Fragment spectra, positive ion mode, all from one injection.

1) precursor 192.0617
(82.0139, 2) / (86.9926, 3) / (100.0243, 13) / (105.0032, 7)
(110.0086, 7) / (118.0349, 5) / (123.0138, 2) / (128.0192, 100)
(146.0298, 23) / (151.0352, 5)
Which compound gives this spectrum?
No confident match or formula. Observed at 42 s.

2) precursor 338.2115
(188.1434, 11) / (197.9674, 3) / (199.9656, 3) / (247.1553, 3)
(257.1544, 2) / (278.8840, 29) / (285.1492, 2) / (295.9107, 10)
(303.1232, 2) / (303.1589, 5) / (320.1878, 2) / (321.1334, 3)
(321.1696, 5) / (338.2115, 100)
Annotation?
No annotation. Observed at 366 s.

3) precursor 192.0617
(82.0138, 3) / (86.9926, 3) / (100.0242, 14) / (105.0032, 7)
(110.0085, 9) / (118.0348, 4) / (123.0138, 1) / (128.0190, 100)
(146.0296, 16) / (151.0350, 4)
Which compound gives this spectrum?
Unknown. Observed at 35 s.

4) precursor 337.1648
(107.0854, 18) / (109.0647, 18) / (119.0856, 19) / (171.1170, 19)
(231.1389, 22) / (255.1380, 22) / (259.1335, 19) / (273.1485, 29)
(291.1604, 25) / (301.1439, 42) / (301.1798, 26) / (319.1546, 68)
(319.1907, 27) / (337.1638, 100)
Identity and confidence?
Composition C18H25O6+; not identified further. Estimated probability 1.00. Observed at 357 s.
Peaks: 337.1638 = precursor; 319.1546 = C18H23O5+ (H2O lost); 301.1439 = C18H21O4+ (2 H2O lost); 273.1485 = C17H21O3+ (CH2O2 + H2O lost); 259.1335 = C16H19O3+ (C2H6O3 lost); 255.1380 = C17H19O2+ (CH6O4 lost); 231.1389 = C15H19O2+; 171.1170 = C13H15+; 119.0856 = C9H11+; 109.0647 = C7H9O+; 107.0854 = C8H11+

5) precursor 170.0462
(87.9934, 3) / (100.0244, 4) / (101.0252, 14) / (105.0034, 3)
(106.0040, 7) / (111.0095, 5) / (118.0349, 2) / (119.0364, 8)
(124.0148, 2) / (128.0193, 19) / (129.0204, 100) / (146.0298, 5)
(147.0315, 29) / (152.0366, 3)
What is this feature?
Unassigned. Observed at 36 s.

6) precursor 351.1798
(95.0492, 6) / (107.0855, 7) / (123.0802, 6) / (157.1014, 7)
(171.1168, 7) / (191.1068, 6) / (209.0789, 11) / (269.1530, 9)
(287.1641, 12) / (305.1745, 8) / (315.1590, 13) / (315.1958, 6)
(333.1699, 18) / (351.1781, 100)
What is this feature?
Unknown. Observed at 347 s.

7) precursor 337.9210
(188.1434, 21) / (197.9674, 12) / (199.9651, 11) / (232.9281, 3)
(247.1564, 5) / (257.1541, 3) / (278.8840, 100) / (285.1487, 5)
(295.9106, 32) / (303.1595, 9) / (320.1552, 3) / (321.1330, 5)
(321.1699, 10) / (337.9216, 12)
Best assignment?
Unknown. Observed at 365 s.

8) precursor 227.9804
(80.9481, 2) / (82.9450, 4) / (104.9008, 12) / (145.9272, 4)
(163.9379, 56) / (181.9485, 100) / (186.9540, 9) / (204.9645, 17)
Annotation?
Not annotated. Observed at 39 s.

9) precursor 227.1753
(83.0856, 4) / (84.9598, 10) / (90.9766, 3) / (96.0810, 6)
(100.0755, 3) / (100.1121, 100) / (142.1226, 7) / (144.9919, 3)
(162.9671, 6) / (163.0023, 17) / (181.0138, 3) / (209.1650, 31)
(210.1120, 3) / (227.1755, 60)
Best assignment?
Likely formula C12H22N2O2 ([M+H]+, ion C12H23N2O2+). Estimated probability 0.91. Observed at 87 s.
Peaks: 227.1755 = precursor; 209.1650 = C12H21N2O+ (H2O lost); 142.1226 = C8H16NO+ (C4H7NO lost); 100.1121 = C6H14N+; 96.0810 = C6H10N+
Chance of each structure for C12H22N2O2 [M+H]+: 1,8-diazacyclotetradecane-2,7-dione, O=C1CCCCC(=O)NCCCCCCN1 (0.26); not listed (0.74)

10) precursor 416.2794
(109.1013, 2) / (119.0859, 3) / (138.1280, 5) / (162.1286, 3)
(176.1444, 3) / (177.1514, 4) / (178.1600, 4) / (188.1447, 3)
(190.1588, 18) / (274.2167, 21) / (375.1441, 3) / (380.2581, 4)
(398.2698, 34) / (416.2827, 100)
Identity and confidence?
No confident match or formula. Observed at 330 s.

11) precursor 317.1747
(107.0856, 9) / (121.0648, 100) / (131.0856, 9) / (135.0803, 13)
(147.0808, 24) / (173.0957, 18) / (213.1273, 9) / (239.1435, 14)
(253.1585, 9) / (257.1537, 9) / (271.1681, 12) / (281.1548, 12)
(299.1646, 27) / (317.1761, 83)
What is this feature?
Composition C19H25O4+; not identified further. Estimated probability 1.00. Observed at 348 s.
Peaks: 317.1761 = precursor; 299.1646 = C19H23O3+ (H2O lost); 257.1537 = C17H21O2+ (C2H4O2 lost); 253.1585 = C18H21O+ (CH2O2 + H2O lost); 239.1435 = C17H19O+ (C2H6O3 lost); 213.1273 = C15H17O+; 173.0957 = C12H13O+; 147.0808 = C10H11O+; 135.0803 = C9H11O+; 131.0856 = C10H11+; 121.0648 = C8H9O+; 107.0856 = C8H11+

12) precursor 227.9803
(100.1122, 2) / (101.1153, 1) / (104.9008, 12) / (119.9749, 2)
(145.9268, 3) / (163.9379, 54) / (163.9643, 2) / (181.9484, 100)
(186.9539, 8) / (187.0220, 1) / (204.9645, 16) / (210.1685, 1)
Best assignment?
Unassigned. Observed at 44 s.

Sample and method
Source given for the study: environmental samples
MS platform: Q Exactive
Preparation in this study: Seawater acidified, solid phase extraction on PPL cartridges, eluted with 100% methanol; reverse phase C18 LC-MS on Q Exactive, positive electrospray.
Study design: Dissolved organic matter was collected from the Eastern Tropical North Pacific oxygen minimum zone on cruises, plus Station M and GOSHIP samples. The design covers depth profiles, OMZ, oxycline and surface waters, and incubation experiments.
Extract: solid phase extraction (PPL), methanol
Method: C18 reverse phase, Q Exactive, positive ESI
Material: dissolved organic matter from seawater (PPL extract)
Dataset: Lab ETNP 2017 and 2018
